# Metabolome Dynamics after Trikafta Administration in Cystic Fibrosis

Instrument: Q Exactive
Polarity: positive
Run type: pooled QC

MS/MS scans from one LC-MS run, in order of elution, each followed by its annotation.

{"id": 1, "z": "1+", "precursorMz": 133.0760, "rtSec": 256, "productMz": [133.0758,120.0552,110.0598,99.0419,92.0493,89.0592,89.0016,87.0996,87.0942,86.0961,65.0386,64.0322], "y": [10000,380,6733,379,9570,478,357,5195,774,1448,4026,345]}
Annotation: Ion formula C8H9N2+; adduct and structure open.
Fragment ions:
  133.0758 precursor
  92.0493 C6H6N+ (loss of C2H3N)
  65.0386 C5H5+ (loss of C3H4N2)

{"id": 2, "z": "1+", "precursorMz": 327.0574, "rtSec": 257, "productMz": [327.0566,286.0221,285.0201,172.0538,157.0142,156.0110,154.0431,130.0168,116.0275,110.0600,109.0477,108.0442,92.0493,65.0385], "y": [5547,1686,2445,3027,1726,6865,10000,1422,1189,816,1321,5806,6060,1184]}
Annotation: C12H15N4O3S2+; most likely C12H14N4O3S2 as [M+H]+. No structure assigned. Likely class: Benzene and substituted derivatives.
Fragment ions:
  327.0566 precursor
  172.0538 C6H10N3OS+
  156.0110 C6H6NO2S+
  154.0431 C6H8N3S+
  116.0275 C3H6N3S+
  110.0600 C6H8NO+
  108.0442 C6H6NO+
  92.0493 C6H6N+
  65.0385 C5H5+

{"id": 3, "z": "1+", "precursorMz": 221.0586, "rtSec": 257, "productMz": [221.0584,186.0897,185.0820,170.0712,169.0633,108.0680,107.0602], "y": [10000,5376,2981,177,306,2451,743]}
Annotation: C10H10ClN4+; most likely C10H9ClN4 as [M+H]+. No structure assigned.
Fragment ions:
  221.0584 precursor
  186.0897 C10H10N4+•
  185.0820 C10H9N4+ (loss of HCl)
  108.0680 C6H8N2+•
  107.0602 C6H7N2+
Candidates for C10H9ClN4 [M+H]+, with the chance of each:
  4-N-(6-chloropyridazin-3-yl)benzene-1,4-diamine, Nc1ccc(Nc2ccc(Cl)nn2)cc1: 0.15
  4-N-(5-chloropyrimidin-2-yl)benzene-1,4-diamine, Nc1ccc(Nc2ncc(Cl)cn2)cc1: 0.04
  Nc1ccc(Nc2nccc(Cl)n2)cc1 (in silico): 0.03
  something else: 0.78

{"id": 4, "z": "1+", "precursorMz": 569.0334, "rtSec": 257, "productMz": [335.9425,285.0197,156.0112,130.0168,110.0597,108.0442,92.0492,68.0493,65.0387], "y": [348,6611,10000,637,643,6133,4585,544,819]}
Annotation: Ion formula C20H19Cl2N8O4S2+; adduct and structure open. Likely class: Benzene and substituted derivatives.
Fragment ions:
  130.0168 C4H5ClN3+
  110.0597 C6H8NO+
  108.0442 C6H6NO+
  92.0492 C6H6N+
  68.0493 C4H6N+
  65.0387 C5H5+

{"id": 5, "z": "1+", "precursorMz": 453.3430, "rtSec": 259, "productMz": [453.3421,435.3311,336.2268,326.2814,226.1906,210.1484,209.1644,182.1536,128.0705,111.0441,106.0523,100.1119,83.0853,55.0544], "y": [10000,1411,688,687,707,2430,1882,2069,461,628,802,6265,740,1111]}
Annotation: Ion formula C24H45N4O4+; adduct and structure open. Likely class: Lactams.
Fragment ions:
  453.3421 precursor
  435.3311 C24H43N4O3+ (loss of H2O)
  336.2268 C18H30N3O3+
  226.1906 C12H24N3O+
  210.1484 C12H20NO2+
  209.1644 C12H21N2O+
  182.1536 C11H20NO+
  128.0705 C6H10NO2+
  111.0441 C6H7O2+
  106.0523 C6H6N2+•
  100.1119 C6H14N+
  83.0853 C6H11+
  55.0544 C4H7+

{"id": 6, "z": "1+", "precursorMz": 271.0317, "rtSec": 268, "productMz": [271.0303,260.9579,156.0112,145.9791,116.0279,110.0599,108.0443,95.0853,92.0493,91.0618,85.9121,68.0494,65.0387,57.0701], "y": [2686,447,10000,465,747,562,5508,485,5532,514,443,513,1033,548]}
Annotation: sulfamethizole, C9H10N4O2S2, [M+H]+, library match (level 2). SMILES Cc1nnc(NS(=O)(=O)c2ccc(N)cc2)s1 Regioisomers cannot be ruled out by MS2. Class: Benzene and substituted derivatives.
Fragment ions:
  271.0303 precursor
  156.0112 C6H6NO2S+ from *S(=O)(=O)c1ccc(N)cc1
  116.0279 C3H6N3S+
  110.0599 C6H8NO+
  108.0443 C6H6NO+
  92.0493 C6H6N+ from *c1ccc(N)cc1
  68.0494 C4H6N+
  65.0387 C5H5+

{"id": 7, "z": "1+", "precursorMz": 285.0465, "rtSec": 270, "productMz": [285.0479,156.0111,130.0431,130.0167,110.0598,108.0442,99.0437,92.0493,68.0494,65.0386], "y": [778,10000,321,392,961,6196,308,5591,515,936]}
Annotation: Putatively Sulfaethidole (C10H12N4O2S2, [M+H]+): CCc1nnc(NS(=O)(=O)c2ccc(N)cc2)s1 A positional isomer or stereoisomer could give the same spectrum. Compound class: Benzene and substituted derivatives.
Fragment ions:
  285.0479 precursor
  156.0111 C6H6NO2S+ from *S(=O)(=O)c1ccc(N)cc1
  130.0431 C4H8N3S+ from *Nc1nnc(CC)s1
  110.0598 C6H8NO+
  108.0442 C6H6NO+
  92.0493 C6H6N+ from *c1ccc(N)cc1
  68.0494 C4H6N+
  65.0386 C5H5+

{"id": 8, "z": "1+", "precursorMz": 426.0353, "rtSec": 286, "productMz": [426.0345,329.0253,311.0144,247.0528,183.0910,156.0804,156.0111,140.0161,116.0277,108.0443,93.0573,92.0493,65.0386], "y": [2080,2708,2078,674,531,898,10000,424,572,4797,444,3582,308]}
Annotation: C15H16N5O4S3+; most likely C15H15N5O4S3 as [M+H]+. No structure assigned. Likely class: Benzene and substituted derivatives.
Fragment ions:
  426.0345 precursor
  329.0253 C10H11N5O4S2+•
  311.0144 C12H11N2O4S2+
  247.0528 C12H11N2O2S+
  156.0804 C11H10N+
  156.0111 C6H6NO2S+
  140.0161 C6H6NOS+
  116.0277 C3H6N3S+
  108.0443 C6H6NO+
  92.0493 C6H6N+
Candidates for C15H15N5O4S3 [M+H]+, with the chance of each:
  Cc1nnc(NS(=O)(=O)c2ccc(NS(=O)(=O)c3ccc(N)cc3)cc2)s1 (in silico): 0.22
  something else: 0.78

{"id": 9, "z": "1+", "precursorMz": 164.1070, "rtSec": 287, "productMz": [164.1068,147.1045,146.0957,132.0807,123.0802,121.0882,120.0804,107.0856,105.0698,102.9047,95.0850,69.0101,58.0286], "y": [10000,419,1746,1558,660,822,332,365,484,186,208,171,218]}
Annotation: Ion formula C10H14NO+; adduct and structure open.
Fragment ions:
  164.1068 precursor
  147.1045 C10H13N+•
  146.0957 C10H12N+ (loss of H2O)
  132.0807 C9H10N+ (loss of CH4O)
  123.0802 C8H11O+ (loss of C2H3N)
  121.0882 C8H11N+•
  120.0804 C8H10N+ (loss of C2H4O)
  107.0856 C8H11+ (loss of C2H3NO)
  105.0698 C8H9+ (loss of C2H5NO)
  95.0850 C7H11+ (loss of C3H3NO)
  58.0286 C2H4NO+

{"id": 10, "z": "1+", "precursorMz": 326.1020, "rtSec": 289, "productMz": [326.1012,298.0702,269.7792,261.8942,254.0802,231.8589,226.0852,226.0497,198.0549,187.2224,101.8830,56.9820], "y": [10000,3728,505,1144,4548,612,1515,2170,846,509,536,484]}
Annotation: C18H16NO5+; most likely C18H15NO5 as [M+H]+. No structure assigned.
Fragment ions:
  326.1012 precursor
  298.0702 C16H12NO5+ (loss of C2H4)
  254.0802 C15H12NO3+ (loss of C3H4O2)
  226.0852 C14H12NO2+
  226.0497 C13H8NO3+
  198.0549 C12H8NO2+

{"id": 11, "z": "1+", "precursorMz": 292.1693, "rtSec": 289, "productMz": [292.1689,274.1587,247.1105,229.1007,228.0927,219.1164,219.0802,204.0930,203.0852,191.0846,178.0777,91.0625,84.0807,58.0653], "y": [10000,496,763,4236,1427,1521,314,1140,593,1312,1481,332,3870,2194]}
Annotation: C20H22NO+; most likely C20H21NO as [M+H]+. No structure assigned. Likely class: Dibenzocycloheptenes.
Fragment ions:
  292.1689 precursor
  274.1587 C20H20N+ (loss of H2O)
  247.1105 C18H15O+ (loss of C2H7N)
  229.1007 C18H13+ (loss of C2H9NO)
  228.0927 C18H12+•
  219.1164 C17H15+ (loss of C3H7NO)
  219.0802 C16H11O+ (loss of C4H11N)
  204.0930 C16H12+•
  203.0852 C16H11+ (loss of C4H11NO)
  191.0846 C15H11+
  178.0777 C14H10+•
  84.0807 C5H10N+
  58.0653 C3H8N+
Candidates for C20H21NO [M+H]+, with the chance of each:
  CN(C)CCC=C1c2ccccc2C2OC2c2ccccc21: 0.24
  CN(C)CCC=C1c2ccccc2CC(=O)c2ccccc21 (in silico): 0.14
  something else: 0.62

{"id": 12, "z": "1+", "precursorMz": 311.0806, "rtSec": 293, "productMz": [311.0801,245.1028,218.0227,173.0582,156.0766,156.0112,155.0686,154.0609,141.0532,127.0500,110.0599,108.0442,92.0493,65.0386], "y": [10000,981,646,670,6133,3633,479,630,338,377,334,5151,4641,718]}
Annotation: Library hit: Sulfadimethoxine; C12H14N4O4S; [M+H]+; COc1cc(NS(=O)(=O)c2ccc(N)cc2)nc(OC)n1. Compound class: Benzenoids / Benzene and substituted derivatives.
Fragment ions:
  311.0801 precursor
  245.1028 C12H13N4O2+ (loss of H2O2S)
  218.0227 C6H8N3O4S+ from *S(=O)(=O)Nc1cc(OC)nc(OC)n1
  173.0582 C9H7N3O+•
  156.0766 C6H10N3O2+ from *Nc1cc(OC)nc(OC)n1
  156.0112 C6H6NO2S+ from *S(=O)(=O)c1ccc(N)cc1
  154.0609 C6H8N3O2+ from *Nc1cc(OC)nc(OC)n1
  127.0500 C5H7N2O2+
  110.0599 C6H8NO+
  108.0442 C6H6NO+
  92.0493 C6H6N+ from *c1ccc(N)cc1
  65.0386 C5H5+

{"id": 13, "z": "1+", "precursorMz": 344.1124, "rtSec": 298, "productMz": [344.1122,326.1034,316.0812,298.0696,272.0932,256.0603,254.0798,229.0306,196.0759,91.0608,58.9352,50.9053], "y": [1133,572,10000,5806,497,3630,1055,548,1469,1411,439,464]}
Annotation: Level 4: C18H17NO6 | [M+H]+.
Fragment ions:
  344.1122 precursor
  316.0812 C16H14NO6+ (loss of C2H4)
  298.0696 C16H12NO5+ (loss of C2H6O)
  256.0603 C14H10NO4+ (loss of C4H8O2)
  254.0798 C15H12NO3+ (loss of C3H6O3)
  196.0759 C13H10NO+

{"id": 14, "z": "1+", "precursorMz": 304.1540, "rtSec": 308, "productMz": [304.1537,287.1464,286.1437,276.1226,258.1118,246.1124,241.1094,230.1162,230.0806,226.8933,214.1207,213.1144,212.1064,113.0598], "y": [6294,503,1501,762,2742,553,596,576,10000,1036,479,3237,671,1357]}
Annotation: C17H22NO4+; most likely C17H21NO4 as [M+H]+. No structure assigned.
Fragment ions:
  304.1537 precursor
  286.1437 C17H20NO3+ (loss of H2O)
  276.1226 C15H18NO4+ (loss of C2H4)
  258.1118 C15H16NO3+ (loss of C2H6O)
  246.1124 C14H16NO3+ (loss of C3H6O)
  230.0806 C13H12NO3+ (loss of C4H10O)
  213.1144 C14H15NO+•
  212.1064 C14H14NO+ (loss of C3H8O3)
  113.0598 C6H9O2+

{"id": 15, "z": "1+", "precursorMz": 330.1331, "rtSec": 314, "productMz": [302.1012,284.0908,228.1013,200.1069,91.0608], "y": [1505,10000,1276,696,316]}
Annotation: C18H20NO5+; most likely C18H19NO5 as [M+H]+. No structure assigned.
Fragment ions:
  302.1012 C16H16NO5+ (loss of C2H4)
  284.0908 C16H14NO4+ (loss of C2H6O)
  228.1013 C14H14NO2+
  200.1069 C13H14NO+

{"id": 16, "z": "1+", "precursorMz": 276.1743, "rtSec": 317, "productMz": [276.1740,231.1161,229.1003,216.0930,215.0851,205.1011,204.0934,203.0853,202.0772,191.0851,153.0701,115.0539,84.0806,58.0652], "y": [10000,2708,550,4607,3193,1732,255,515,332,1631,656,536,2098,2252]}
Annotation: [M+H]+ of cyclobenzaprine (C20H21N); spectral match. CN(C)CCC=C1c2ccccc2C=Cc2ccccc21. Compound class: Benzenoids / Dibenzocycloheptenes.
Fragment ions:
  276.1740 precursor
  231.1161 C18H15+ (loss of C2H7N)
  216.0930 C17H12+•
  205.1011 C16H13+ from *C=C1c2ccccc2C=Cc2ccccc21
  203.0853 C16H11+ from *C=C1c2ccccc2C=Cc2ccccc21
  191.0851 C15H11+ (loss of C5H11N)
  153.0701 C12H9+
  115.0539 C9H7+
  84.0806 C5H10N+
  58.0652 C3H8N+ dimethyliminium

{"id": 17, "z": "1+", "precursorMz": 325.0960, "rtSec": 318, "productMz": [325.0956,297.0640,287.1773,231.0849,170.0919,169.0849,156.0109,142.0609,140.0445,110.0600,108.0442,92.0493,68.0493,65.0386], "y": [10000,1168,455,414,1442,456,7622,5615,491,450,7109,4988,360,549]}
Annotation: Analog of sulfacytine (CCn1ccc(NS(=O)(=O)c2ccc(N)cc2)nc1=O); mass difference +30.0106, +CH2O. Likely C13H16N4O4S, observed as [M+H]+. The formula is firmer than the structure.
Fragment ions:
  325.0956 precursor
  170.0919 C7H12N3O2+
  156.0109 C6H6NO2S+
  142.0609 C5H8N3O2+
  110.0600 C6H8NO+
  108.0442 C6H6NO+
  92.0493 C6H6N+
  68.0493 C4H6N+
  65.0386 C5H5+

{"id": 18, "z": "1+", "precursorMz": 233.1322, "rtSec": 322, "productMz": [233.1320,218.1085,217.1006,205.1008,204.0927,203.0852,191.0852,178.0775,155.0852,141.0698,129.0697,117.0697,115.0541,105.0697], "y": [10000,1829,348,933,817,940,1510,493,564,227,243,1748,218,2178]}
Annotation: Ion formula C18H17+; adduct and structure open.
Fragment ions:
  233.1320 precursor
  218.1085 C17H14+•
  217.1006 C17H13+ (loss of CH4)
  205.1008 C16H13+ (loss of C2H4)
  204.0927 C16H12+•
  203.0852 C16H11+ (loss of C2H6)
  191.0852 C15H11+ (loss of C3H6)
  178.0775 C14H10+•
  155.0852 C12H11+ (loss of C6H6)
  141.0698 C11H9+ (loss of C7H8)
  129.0697 C10H9+
  117.0697 C9H9+
  115.0541 C9H7+
  105.0697 C8H9+

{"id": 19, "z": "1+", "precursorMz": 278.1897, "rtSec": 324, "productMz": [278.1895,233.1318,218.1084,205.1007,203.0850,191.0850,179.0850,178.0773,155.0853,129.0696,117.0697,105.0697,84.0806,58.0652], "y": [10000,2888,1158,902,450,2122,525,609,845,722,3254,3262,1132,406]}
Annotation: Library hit: Amitriptyline; C20H23N; [M+H]+; CN(C)CCC=C1c2ccccc2CCc2ccccc21. Isomers are not excluded. (Dibenzocycloheptenes).
Fragment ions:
  278.1895 precursor
  233.1318 C18H17+ (loss of C2H7N)
  218.1084 C17H14+•
  205.1007 C16H13+ from *C=C1c2ccccc2CCc2ccccc21
  191.0850 C15H11+ (loss of C5H13N)
  179.0850 C14H11+ (loss of C6H13N)
  178.0773 C14H10+•
  155.0853 C12H11+
  129.0696 C10H9+
  117.0697 C9H9+
  105.0697 C8H9+
  84.0806 C5H10N+
  58.0652 C3H8N+ dimethyliminium

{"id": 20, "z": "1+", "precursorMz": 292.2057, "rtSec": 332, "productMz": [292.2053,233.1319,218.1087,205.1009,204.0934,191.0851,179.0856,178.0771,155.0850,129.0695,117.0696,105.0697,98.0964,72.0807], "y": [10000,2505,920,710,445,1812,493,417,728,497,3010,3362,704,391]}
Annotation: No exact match. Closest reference: Maprotiline, CNCCCC12CCC(c3ccccc31)c1ccccc12 ([M+H]+ 278.1903), shifted by +14.0157 (+CH2). Formula C21H25N, [M+H]+. Most simply one more CH2 (methylated form or homolog), position undetermined. The scaffold is a hypothesis.
Fragment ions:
  292.2053 precursor
  233.1319 C18H17+ (loss of C3H9N)
  218.1087 C17H14+•
  205.1009 C16H13+ (loss of C5H13N)
  204.0934 C16H12+•
  191.0851 C15H11+
  179.0856 C14H11+
  178.0771 C14H10+•
  155.0850 C12H11+
  129.0695 C10H9+
  117.0696 C9H9+
  105.0697 C8H9+
  98.0964 C6H12N+
  72.0807 C4H10N+

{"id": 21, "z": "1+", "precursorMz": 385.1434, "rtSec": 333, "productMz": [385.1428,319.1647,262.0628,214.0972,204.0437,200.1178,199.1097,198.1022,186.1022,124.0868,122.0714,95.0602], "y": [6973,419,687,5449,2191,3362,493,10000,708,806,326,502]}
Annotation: C18H21N6O2S+; most likely C18H20N6O2S as [M+H]+. No structure assigned. Likely class: Benzene and substituted derivatives.
Fragment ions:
  385.1428 precursor
  319.1647 C18H19N6+ (loss of H2O2S)
  214.0972 C12H12N3O+
  200.1178 C12H14N3+
  186.1022 C11H12N3+
  124.0868 C6H10N3+
  95.0602 C5H7N2+
Candidates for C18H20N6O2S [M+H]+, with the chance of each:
  Cc1cc(C)nc(Nc2ccc(S(=O)(=O)Nc3nc(C)cc(C)n3)cc2)n1 (in silico): 0.23
  something else: 0.77

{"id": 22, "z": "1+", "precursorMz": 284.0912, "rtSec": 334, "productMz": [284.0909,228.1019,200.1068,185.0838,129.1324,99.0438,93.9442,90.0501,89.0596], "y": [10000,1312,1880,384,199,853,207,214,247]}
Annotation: Level 4: C16H13NO4 | [M+H]+.
Fragment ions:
  284.0909 precursor
  228.1019 C14H14NO2+ (loss of C2O2)
  200.1068 C13H14NO+ (loss of C3O3)
  185.0838 C12H11NO+•
  99.0438 C5H7O2+

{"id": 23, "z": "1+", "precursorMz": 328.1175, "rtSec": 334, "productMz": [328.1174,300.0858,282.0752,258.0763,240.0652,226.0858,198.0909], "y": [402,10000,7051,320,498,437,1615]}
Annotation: Ion formula C18H18NO5+; adduct and structure open.
Fragment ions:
  328.1174 precursor
  300.0858 C16H14NO5+ (loss of C2H4)
  282.0752 C16H12NO4+ (loss of C2H6O)
  240.0652 C14H10NO3+ (loss of C4H8O2)
  226.0858 C14H12NO2+
  198.0909 C13H12NO+

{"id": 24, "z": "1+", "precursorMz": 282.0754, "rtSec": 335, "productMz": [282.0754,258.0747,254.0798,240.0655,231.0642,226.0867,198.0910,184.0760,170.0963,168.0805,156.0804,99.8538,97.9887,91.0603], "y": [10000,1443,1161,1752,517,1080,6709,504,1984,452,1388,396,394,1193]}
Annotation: Ion formula probably C16H12NO4+.
Fragment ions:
  282.0754 precursor
  254.0798 C15H12NO3+ (loss of CO)
  240.0655 C14H10NO3+ (loss of C2H2O)
  226.0867 C14H12NO2+ (loss of C2O2)
  198.0910 C13H12NO+ (loss of C3O3)
  184.0760 C12H10NO+ (loss of C4H2O3)
  168.0805 C12H10N+

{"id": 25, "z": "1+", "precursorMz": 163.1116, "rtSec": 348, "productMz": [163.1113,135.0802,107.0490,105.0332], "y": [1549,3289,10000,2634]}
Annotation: Ion formula C11H15O+; adduct and structure open.
Fragment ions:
  163.1113 precursor
  135.0802 C9H11O+ (loss of C2H4)
  107.0490 C7H7O+ (loss of C4H8)
  105.0332 C7H5O+ (loss of C4H10)
Candidates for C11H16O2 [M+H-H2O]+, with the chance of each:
  1-(4-ethoxyphenyl)propan-1-ol, CCOc1ccc(C(O)CC)cc1: 0.18
  something else: 0.82

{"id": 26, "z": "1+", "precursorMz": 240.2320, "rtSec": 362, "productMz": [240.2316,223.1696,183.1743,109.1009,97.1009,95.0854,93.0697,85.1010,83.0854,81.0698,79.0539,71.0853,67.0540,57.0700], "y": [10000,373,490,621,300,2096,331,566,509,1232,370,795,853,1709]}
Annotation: Ion formula C15H30NO+; adduct and structure open.
Fragment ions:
  240.2316 precursor
  183.1743 C12H23O+ (loss of C3H7N)
  109.1009 C8H13+
  97.1009 C7H13+
  95.0854 C7H11+
  93.0697 C7H9+
  85.1010 C6H13+
  83.0854 C6H11+
  81.0698 C6H9+
  79.0539 C6H7+
  71.0853 C5H11+
  67.0540 C5H7+
  57.0700 C4H9+

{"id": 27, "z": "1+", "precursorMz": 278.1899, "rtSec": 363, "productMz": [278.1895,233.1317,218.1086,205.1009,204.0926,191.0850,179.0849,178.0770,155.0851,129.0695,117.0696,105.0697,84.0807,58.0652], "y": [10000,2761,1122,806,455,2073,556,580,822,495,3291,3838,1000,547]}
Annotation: [M+H]+ of Amitriptyline (C20H23N); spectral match. CN(C)CCC=C1c2ccccc2CCc2ccccc21 No standard was run, so an isomer is possible. Class: Dibenzocycloheptenes.
Fragment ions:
  278.1895 precursor
  233.1317 C18H17+ (loss of C2H7N)
  218.1086 C17H14+•
  205.1009 C16H13+ from *C=C1c2ccccc2CCc2ccccc21
  204.0926 C16H12+•
  191.0850 C15H11+ (loss of C5H13N)
  179.0849 C14H11+ (loss of C6H13N)
  178.0770 C14H10+•
  155.0851 C12H11+
  129.0695 C10H9+
  117.0696 C9H9+
  105.0697 C8H9+
  84.0807 C5H10N+
  58.0652 C3H8N+ dimethyliminium

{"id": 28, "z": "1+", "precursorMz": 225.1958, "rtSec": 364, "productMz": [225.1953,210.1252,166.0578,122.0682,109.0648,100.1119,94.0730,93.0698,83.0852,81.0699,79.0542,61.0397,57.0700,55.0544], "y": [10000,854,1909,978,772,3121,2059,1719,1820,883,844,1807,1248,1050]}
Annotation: Best structure, with high confidence: Dicyclohexylurea, O=C(NC1CCCCC1)NC1CCCCC1 (C13H24N2O, [M+H]+). Likely class: Organic carbonic acids and derivatives.
Fragment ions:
  225.1953 precursor
  109.0648 C7H9O+
  100.1119 C6H14N+ from *NC1CCCCC1
  93.0698 C7H9+
  83.0852 C6H11+ from *C1CCCCC1
  81.0699 C6H9+
  79.0542 C6H7+
  57.0700 C4H9+
  55.0544 C4H7+
Candidates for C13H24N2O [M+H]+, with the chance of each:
  Dicyclohexylurea, O=C(NC1CCCCC1)NC1CCCCC1: 0.92
  something else: 0.08

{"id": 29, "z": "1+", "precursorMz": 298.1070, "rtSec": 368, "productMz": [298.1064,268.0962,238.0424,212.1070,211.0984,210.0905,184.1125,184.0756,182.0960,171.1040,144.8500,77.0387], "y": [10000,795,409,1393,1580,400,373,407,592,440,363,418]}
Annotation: Ion formula probably C17H16NO4+.
Fragment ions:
  298.1064 precursor
  268.0962 C16H14NO3+ (loss of CH2O)
  212.1070 C14H14NO+ (loss of C3H2O3)
  211.0984 C14H13NO+•
  210.0905 C14H12NO+ (loss of C3H4O3)
  184.1125 C13H14N+
  184.0756 C12H10NO+
  182.0960 C13H12N+
  171.1040 C12H13N+•
  77.0387 C6H5+

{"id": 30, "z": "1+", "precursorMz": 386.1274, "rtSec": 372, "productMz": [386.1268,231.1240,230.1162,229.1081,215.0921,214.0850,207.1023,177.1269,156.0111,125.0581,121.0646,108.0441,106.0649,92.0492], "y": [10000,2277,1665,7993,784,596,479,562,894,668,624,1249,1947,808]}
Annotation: C18H20N5O3S+; most likely C18H19N5O3S as [M+H]+. No structure assigned.
Fragment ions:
  386.1268 precursor
  231.1240 C12H15N4O+
  230.1162 C12H14N4O+•
  229.1081 C12H13N4O+
  215.0921 C11H11N4O+
  214.0850 C13H12NO2+
  177.1269 C12H17O+
  156.0111 C6H6NO2S+
  121.0646 C8H9O+
  108.0441 C6H6NO+
  106.0649 C7H8N+
  92.0492 C6H6N+
Candidates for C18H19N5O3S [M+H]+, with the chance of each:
  COc1cc(NS(=O)(=O)c2ccc(N)cc2)nc(N(C)c2ccccc2)n1 (in silico): 0.10
  something else: 0.90

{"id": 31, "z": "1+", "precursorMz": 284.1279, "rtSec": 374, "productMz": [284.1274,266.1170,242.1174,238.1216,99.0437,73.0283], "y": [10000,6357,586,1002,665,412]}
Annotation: C17H18NO3+; most likely C17H17NO3 as [M+H]+. No structure assigned.
Fragment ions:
  284.1274 precursor
  266.1170 C17H16NO2+ (loss of H2O)
  242.1174 C15H16NO2+ (loss of C2H2O)
  238.1216 C16H16NO+ (loss of CH2O2)
  99.0437 C5H7O2+
  73.0283 C3H5O2+
Candidates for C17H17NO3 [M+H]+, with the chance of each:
  Coumarin 334, CC(=O)c1cc2cc3c4c(c2oc1=O)CCCN4CCC3: 0.40
  O=C1CC2c3ccccc3CCN2C2=C1C(=O)C(O)CC2: 0.11
  O=C1CCC23OC=CC2C2(O)CCCc4cccc(c42)N13: 0.03
  COc1ccc2c(c1)CCN1C3=C(C(=O)CC3)C(=O)CC21: 0.03
  something else: 0.43

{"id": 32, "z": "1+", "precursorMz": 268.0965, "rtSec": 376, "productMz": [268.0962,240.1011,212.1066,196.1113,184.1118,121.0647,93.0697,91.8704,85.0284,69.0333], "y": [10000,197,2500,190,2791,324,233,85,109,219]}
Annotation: Ion formula C16H14NO3+; adduct and structure open. Likely class: Coumarins and derivatives.
Fragment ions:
  268.0962 precursor
  240.1011 C15H14NO2+ (loss of CO)
  212.1066 C14H14NO+ (loss of C2O2)
  196.1113 C14H14N+ (loss of C2O3)
  184.1118 C13H14N+ (loss of C3O3)
  121.0647 C8H9O+
  93.0697 C7H9+
  69.0333 C4H5O+

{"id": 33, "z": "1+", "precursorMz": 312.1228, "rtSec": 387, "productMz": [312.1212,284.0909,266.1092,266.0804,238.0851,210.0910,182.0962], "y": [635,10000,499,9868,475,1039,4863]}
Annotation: Level 4: C18H18NO4+.
Fragment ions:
  312.1212 precursor
  284.0909 C16H14NO4+ (loss of C2H4)
  266.0804 C16H12NO3+ (loss of C2H6O)
  238.0851 C15H12NO2+ (loss of C3H6O2)
  210.0910 C14H12NO+
  182.0962 C13H12N+
